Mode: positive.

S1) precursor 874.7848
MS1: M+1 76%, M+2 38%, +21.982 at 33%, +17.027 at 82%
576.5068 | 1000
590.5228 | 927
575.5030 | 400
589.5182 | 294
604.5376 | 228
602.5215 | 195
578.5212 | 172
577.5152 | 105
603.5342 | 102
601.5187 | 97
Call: Level 3: TG 52:3 | C55H100O6 | [M+NH4]+. It comes off at 12.0 min. Energy setting: 23.
Fragment ions: 575.5030 C37H67O4+ | 589.5182 C38H69O4+ | 601.5187 C39H69O4+ | 603.5342 C39H71O4+

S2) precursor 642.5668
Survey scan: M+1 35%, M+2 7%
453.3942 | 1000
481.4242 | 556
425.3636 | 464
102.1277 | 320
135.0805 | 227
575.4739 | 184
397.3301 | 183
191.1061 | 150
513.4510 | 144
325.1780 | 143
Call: Ion formula C38H76NO6+; adduct and structure open. Likely class: Glycerolipids. It comes off at 12.1 min. Energy setting: 23.
Fragment ions: 135.0805 C9H11O+ | 191.1061 C12H15O2+ | 397.3301 C24H45O4+ | 425.3636 C26H49O4+ | 453.3942 C28H53O4+ | 481.4242 C30H57O4+ | 513.4510 C31H61O5+

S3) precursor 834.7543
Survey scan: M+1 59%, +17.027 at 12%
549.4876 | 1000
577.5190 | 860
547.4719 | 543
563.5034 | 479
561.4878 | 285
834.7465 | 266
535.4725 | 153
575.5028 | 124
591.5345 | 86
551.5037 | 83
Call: triacylglycerol; TG 49:2; C52H96O6; [M+NH4]+. It comes off at 11.9 min. Energy setting: 23.
Fragment ions: 535.4725 C34H63O4+ | 547.4719 C35H63O4+ | 549.4876 C35H65O4+ | 551.5037 C35H67O4+ | 561.4878 C36H65O4+ | 563.5034 C36H67O4+ | 575.5028 C37H67O4+ | 577.5190 C37H69O4+ | 591.5345 C38H71O4+ | 834.7465 C52H100NO6+ precursor

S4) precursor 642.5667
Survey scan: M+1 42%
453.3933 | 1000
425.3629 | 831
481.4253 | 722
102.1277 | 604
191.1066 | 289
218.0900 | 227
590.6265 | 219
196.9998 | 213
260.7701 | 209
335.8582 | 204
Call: Ion formula C38H76NO6+; adduct and structure open. Likely class: Glycerolipids. It comes off at 12.2 min. Energy setting: 23.
Fragment ions: 191.1066 C12H15O2+ | 425.3629 C26H49O4+ | 453.3933 C28H53O4+ | 481.4253 C30H57O4+

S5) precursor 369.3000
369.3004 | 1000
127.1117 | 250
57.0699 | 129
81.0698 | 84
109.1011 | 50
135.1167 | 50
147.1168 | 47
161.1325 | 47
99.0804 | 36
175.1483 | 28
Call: Ion formula C22H41O4+; adduct and structure open. Likely class: Fatty Acyls. Possibly formed in the source. It comes off at 12.2 min. Energy setting: 23.
Fragment ions: 57.0699 C4H9+ | 81.0698 C6H9+ | 99.0804 C6H11O+ | 109.1011 C8H13+ | 127.1117 C8H15O+ | 135.1167 C10H15+ | 147.1168 C11H15+ | 161.1325 C12H17+ | 175.1483 C13H19+ | 369.3004 C22H41O4+ precursor

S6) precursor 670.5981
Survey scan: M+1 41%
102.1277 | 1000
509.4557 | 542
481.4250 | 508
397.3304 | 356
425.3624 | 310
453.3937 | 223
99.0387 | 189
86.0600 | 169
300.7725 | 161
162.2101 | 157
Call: Ion formula C40H80NO6+; adduct and structure open. Likely class: Glycerolipids. It comes off at 12.5 min. Energy setting: 23.
Fragment ions: 397.3304 C24H45O4+ | 425.3624 C26H49O4+ | 453.3937 C28H53O4+ | 481.4250 C30H57O4+ | 509.4557 C32H61O4+

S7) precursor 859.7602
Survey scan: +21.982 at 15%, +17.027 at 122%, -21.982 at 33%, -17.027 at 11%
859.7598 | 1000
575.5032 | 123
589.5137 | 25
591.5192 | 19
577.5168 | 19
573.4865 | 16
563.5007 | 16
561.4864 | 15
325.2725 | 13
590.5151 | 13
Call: Not annotated. It comes off at 12.0 min. Energy setting: 23.

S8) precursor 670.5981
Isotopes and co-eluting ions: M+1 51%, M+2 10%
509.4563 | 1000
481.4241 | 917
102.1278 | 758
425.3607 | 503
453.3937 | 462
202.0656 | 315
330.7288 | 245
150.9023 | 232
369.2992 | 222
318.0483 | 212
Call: Ion formula C40H80NO6+; adduct and structure open. Likely class: Glycerolipids. It comes off at 12.1 min. Energy setting: 23.
Fragment ions: 369.2992 C22H41O4+ | 453.3937 C28H53O4+ | 481.4241 C30H57O4+ | 509.4563 C32H61O4+

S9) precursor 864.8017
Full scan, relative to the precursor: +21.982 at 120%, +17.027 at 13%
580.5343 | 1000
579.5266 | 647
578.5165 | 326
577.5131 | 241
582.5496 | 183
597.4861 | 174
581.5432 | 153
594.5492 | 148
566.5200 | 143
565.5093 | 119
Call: Not annotated. It comes off at 11.9 min. Energy setting: 23.

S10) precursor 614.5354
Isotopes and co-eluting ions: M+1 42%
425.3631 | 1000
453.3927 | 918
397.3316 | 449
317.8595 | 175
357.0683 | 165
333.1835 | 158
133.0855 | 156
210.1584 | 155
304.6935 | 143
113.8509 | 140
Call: C36H72NO6+; most likely C36H68O6 as [M+NH4]+. No structure assigned. Likely class: Glycerolipids. It comes off at 12.1 min. Energy setting: 23.
Fragment ions: 397.3316 C24H45O4+ | 425.3631 C26H49O4+ | 453.3927 C28H53O4+

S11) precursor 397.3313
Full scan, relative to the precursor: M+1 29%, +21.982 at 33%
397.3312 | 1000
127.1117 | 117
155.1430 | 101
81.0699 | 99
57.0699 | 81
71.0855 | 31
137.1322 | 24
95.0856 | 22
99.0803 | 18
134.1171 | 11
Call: Ion formula C24H45O4+; adduct and structure open. Likely class: Fatty Acyls. Possibly formed in the source. It comes off at 12.0 min. Energy setting: 23.
Fragment ions: 57.0699 C4H9+ | 71.0855 C5H11+ | 81.0699 C6H9+ | 95.0856 C7H11+ | 99.0803 C6H11O+ | 127.1117 C8H15O+ | 137.1322 C10H17+ | 155.1430 C10H19O+ | 397.3312 C24H45O4+ precursor

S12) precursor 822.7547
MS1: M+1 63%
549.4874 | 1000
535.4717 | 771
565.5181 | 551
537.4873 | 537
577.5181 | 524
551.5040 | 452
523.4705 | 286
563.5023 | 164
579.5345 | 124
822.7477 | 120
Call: [M+NH4]+ of TG 48:1, C51H96O6 (rule-based lipid annotation). It comes off at 12.0 min. Energy setting: 23.
Fragment ions: 523.4705 C33H63O4+ | 535.4717 C34H63O4+ | 537.4873 C34H65O4+ | 549.4874 C35H65O4+ | 551.5040 C35H67O4+ | 563.5023 C36H67O4+ | 565.5181 C36H69O4+ | 577.5181 C37H69O4+ | 579.5345 C37H71O4+ | 822.7477 C51H100NO6+ precursor

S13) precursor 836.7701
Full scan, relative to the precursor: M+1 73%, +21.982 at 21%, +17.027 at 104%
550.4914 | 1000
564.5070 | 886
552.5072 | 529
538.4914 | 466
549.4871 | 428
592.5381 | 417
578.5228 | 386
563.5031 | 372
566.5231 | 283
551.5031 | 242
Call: triacylglycerol; TG 49:1; C52H98O6; [M+NH4]+. Sum composition; the individual chains are not resolved. It comes off at 12.0 min. Energy setting: 23.
Fragment ions: 549.4871 C35H65O4+ | 551.5031 C35H67O4+ | 563.5031 C36H67O4+

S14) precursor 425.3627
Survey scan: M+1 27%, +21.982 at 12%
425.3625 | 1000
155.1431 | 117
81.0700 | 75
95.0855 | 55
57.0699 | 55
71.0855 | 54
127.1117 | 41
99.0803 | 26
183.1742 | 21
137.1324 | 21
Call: Ion formula C26H49O4+; adduct and structure open. Possibly formed in the source. It comes off at 12.1 min. Energy setting: 23.
Fragment ions: 57.0699 C4H9+ | 71.0855 C5H11+ | 81.0700 C6H9+ | 95.0855 C7H11+ | 99.0803 C6H11O+ | 127.1117 C8H15O+ | 137.1324 C10H17+ | 155.1431 C10H19O+ | 183.1742 C12H23O+ | 425.3625 C26H49O4+ precursor

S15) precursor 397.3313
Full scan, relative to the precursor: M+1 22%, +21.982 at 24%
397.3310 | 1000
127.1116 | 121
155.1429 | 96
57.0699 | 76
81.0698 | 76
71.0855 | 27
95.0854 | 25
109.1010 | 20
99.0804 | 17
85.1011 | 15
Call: Ion formula C24H45O4+; adduct and structure open. Possibly formed in the source. It comes off at 12.3 min. Energy setting: 23.
Fragment ions: 57.0699 C4H9+ | 71.0855 C5H11+ | 81.0698 C6H9+ | 85.1011 C6H13+ | 95.0854 C7H11+ | 99.0804 C6H11O+ | 109.1010 C8H13+ | 127.1116 C8H15O+ | 155.1429 C10H19O+ | 397.3310 C24H45O4+ precursor

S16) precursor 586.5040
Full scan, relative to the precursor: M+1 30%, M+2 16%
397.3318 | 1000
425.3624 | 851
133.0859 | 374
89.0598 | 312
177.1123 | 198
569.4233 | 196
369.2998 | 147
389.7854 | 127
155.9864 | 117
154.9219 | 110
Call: Ion formula probably C34H68NO6+. It comes off at 12.4 min. Energy setting: 23.
Fragment ions: 369.2998 C22H41O4+ | 397.3318 C24H45O4+ | 425.3624 C26H49O4+

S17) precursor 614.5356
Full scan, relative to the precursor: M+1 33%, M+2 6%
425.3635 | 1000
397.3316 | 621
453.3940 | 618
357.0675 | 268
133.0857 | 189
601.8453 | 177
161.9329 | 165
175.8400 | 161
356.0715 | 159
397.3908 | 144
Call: C36H72NO6+; most likely C36H68O6 as [M+NH4]+. No structure assigned. Likely class: Glycerolipids. It comes off at 11.9 min. Energy setting: 23.
Fragment ions: 397.3316 C24H45O4+ | 425.3635 C26H49O4+ | 453.3940 C28H53O4+

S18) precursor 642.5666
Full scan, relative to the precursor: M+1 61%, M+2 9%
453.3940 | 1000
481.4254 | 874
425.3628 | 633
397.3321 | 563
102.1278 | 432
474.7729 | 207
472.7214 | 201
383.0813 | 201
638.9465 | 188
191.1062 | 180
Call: Ion formula C38H76NO6+; adduct and structure open. Likely class: Glycerolipids. It comes off at 12.4 min. Energy setting: 23.
Fragment ions: 191.1062 C12H15O2+ | 397.3321 C24H45O4+ | 425.3628 C26H49O4+ | 453.3940 C28H53O4+ | 481.4254 C30H57O4+

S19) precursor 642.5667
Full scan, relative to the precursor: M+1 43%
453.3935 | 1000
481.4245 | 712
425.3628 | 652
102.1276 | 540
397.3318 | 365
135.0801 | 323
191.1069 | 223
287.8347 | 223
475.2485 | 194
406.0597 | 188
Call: Ion formula C38H76NO6+; adduct and structure open. Likely class: Glycerolipids. It comes off at 11.9 min. Energy setting: 23.
Fragment ions: 135.0801 C9H11O+ | 191.1069 C12H15O2+ | 397.3318 C24H45O4+ | 425.3628 C26H49O4+ | 453.3935 C28H53O4+ | 481.4245 C30H57O4+

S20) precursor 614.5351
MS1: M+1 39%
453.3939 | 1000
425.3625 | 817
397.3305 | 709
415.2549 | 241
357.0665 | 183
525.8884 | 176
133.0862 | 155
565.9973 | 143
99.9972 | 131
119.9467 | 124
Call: C36H72NO6+; most likely C36H68O6 as [M+NH4]+. No structure assigned. Likely class: Glycerolipids. It comes off at 12.3 min. Energy setting: 23.
Fragment ions: 397.3305 C24H45O4+ | 425.3625 C26H49O4+ | 453.3939 C28H53O4+

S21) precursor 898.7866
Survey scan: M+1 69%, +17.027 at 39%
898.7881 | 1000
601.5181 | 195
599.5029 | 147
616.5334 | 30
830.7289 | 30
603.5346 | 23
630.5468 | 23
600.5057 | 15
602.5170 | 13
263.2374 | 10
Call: Lipid: TG 54:5 (C57H100O6, [M+NH4]+). It comes off at 12.2 min. Energy setting: 23.
Fragment ions: 263.2374 C18H31O+ | 599.5029 C39H67O4+ | 601.5181 C39H69O4+ | 603.5346 C39H71O4+ | 630.5468 C40H72NO4+ | 898.7881 C57H104NO6+ precursor

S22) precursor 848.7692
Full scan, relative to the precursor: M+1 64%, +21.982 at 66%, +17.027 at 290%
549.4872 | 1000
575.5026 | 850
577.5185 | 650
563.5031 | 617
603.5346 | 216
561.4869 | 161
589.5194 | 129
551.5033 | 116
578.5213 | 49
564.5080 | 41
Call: Level 3: TG 50:2 | C53H98O6 | [M+NH4]+. It comes off at 11.9 min. Energy setting: 23.
Fragment ions: 549.4872 C35H65O4+ | 551.5033 C35H67O4+ | 561.4869 C36H65O4+ | 563.5031 C36H67O4+ | 575.5026 C37H67O4+ | 577.5185 C37H69O4+ | 589.5194 C38H69O4+ | 603.5346 C39H71O4+

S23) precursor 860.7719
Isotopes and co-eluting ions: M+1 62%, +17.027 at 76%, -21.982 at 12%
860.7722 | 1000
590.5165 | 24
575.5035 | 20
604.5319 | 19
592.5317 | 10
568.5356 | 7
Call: Lipid: TG 51:3 (C54H98O6, [M+NH4]+). It comes off at 12.2 min. Energy setting: 23.
Fragment ions: 575.5035 C37H67O4+ | 860.7722 C54H102NO6+ precursor

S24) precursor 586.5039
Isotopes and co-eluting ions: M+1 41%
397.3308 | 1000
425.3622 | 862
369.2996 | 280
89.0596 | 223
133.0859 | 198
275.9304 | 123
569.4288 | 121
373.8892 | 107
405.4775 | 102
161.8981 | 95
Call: Ion formula probably C34H68NO6+. It comes off at 12.0 min. Energy setting: 23.
Fragment ions: 369.2996 C22H41O4+ | 397.3308 C24H45O4+ | 425.3622 C26H49O4+

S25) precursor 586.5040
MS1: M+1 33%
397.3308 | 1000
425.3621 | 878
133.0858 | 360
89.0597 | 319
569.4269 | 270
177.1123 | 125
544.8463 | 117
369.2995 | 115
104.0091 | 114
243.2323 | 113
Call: Ion formula probably C34H68NO6+. It comes off at 12.2 min. Energy setting: 23.
Fragment ions: 243.2323 C15H31O2+ | 369.2995 C22H41O4+ | 397.3308 C24H45O4+ | 425.3621 C26H49O4+

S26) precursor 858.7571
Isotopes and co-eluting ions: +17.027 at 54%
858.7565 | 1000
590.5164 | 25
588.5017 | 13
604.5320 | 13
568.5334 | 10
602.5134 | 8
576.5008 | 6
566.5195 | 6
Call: No annotation. It comes off at 11.9 min. Energy setting: 23.

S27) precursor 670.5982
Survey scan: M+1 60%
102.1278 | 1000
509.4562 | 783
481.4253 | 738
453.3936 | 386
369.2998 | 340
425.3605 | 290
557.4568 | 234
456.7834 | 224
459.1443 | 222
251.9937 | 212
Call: Ion formula C40H80NO6+; adduct and structure open. Likely class: Glycerolipids. It comes off at 11.9 min. Energy setting: 23.
Fragment ions: 369.2998 C22H41O4+ | 453.3936 C28H53O4+ | 481.4253 C30H57O4+ | 509.4562 C32H61O4+

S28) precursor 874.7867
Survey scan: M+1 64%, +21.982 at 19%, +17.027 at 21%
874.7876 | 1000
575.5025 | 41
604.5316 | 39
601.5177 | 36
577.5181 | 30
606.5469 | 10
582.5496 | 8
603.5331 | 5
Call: Ion formula C55H104NO6+; adduct and structure open. Likely class: Glycerolipids. It comes off at 12.4 min. Energy setting: 23.
Fragment ions: 575.5025 C37H67O4+ | 577.5181 C37H69O4+ | 601.5177 C39H69O4+ | 603.5331 C39H71O4+ | 606.5469 C38H72NO4+ | 874.7876 C55H104NO6+ precursor

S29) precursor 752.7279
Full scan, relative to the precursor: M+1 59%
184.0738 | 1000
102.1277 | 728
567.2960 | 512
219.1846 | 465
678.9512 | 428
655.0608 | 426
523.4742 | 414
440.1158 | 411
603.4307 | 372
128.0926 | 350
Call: Unknown. It comes off at 12.3 min. Energy setting: 23.

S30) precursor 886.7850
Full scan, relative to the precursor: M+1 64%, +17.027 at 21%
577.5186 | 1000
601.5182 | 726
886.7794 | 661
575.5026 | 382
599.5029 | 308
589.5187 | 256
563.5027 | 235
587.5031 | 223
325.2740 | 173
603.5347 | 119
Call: [M+NH4]+ of TG 53:4, C56H100O6 (rule-based lipid annotation). It comes off at 12.1 min. Energy setting: 23.
Fragment ions: 325.2740 C20H37O3+ | 563.5027 C36H67O4+ | 575.5026 C37H67O4+ | 577.5186 C37H69O4+ | 587.5031 C38H67O4+ | 589.5187 C38H69O4+ | 599.5029 C39H67O4+ | 601.5182 C39H69O4+ | 603.5347 C39H71O4+ | 886.7794 C56H104NO6+ precursor

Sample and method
Organism or sample type: Homo sapiens
Mass spectrometer: Thermo Orbitrap Exploris 240
Preparation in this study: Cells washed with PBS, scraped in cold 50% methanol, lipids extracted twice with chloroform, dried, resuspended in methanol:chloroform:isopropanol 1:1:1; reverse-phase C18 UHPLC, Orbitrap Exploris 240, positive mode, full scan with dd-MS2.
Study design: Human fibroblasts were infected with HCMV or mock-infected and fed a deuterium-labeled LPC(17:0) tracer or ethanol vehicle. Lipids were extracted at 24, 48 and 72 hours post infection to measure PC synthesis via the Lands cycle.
Material: cultured fibroblast cells
Strain: HFF-hTERT fibroblasts
Treatment: HCMV infection (TB40/E-GFP)
Time: 72 hours post infection
Data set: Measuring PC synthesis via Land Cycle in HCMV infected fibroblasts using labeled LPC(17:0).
